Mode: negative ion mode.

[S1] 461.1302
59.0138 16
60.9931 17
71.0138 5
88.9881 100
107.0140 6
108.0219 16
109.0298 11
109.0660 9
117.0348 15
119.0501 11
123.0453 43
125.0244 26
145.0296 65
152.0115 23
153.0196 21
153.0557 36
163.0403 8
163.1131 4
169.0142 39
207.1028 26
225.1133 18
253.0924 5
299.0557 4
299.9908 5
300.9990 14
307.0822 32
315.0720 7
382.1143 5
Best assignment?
Tentative composition C19H25O13-. Collision energy 27.5.
Assigned peaks: 315.0720 C13H15O9-; 307.0822 C15H15O7-; 299.0557 C16H11O6-; 253.0924 C9H17O8-; 225.1133 C12H17O4-; 207.1028 C12H15O3-; 169.0142 C7H5O5-; 163.0403 C9H7O3-; 153.0557 C8H9O3-; 153.0196 C7H5O4-; 152.0115 C7H4O4-•; 145.0296 C9H5O2-; 125.0244 C6H5O3-; 123.0453 C7H7O2-; 119.0501 C8H7O-; 117.0348 C8H5O-; 109.0660 C7H9O-; 109.0298 C6H5O2-; 108.0219 C6H4O2-•; 88.9881 C2HO4-; 71.0138 C3H3O2-; 60.9931 CHO3-; 59.0138 C2H3O2-

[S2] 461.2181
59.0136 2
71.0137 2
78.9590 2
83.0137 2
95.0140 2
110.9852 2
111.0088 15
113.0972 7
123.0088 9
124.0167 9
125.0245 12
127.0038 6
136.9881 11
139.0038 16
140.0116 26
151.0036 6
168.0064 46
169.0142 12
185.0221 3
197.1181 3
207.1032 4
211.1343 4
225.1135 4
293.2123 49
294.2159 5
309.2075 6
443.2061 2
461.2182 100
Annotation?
Likely formula C25H34O8 ([M-H]-, ion C25H33O8-). Collision energy 27.5.
Assigned peaks: 461.2182 C25H33O8- precursor; 309.2075 C18H29O4-; 293.2123 C18H29O3-; 225.1135 C12H17O4-; 211.1343 C12H19O3-; 207.1032 C12H15O3-; 197.1181 C11H17O3-; 169.0142 C7H5O5-; 168.0064 C7H4O5-•; 140.0116 C6H4O4-•; 127.0038 C5H3O4-; 125.0245 C6H5O3-; 124.0167 C6H4O3-•; 113.0972 C7H13O-; 111.0088 C5H3O3-; 95.0140 C5H3O2-; 83.0137 C4H3O2-; 71.0137 C3H3O2-; 59.0136 C2H3O2-

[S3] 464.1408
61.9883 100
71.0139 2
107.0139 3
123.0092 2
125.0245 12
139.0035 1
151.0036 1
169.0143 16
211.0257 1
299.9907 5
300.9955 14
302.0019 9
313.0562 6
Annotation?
Unknown. Collision energy 27.5.

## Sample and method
Source given for the study: Toxicodendron succedaneum
Mass spectrometer: Q Exactive
Study: Reference metabolome of Toxicodendron succedaneum, several tissues, redundant spectra removed
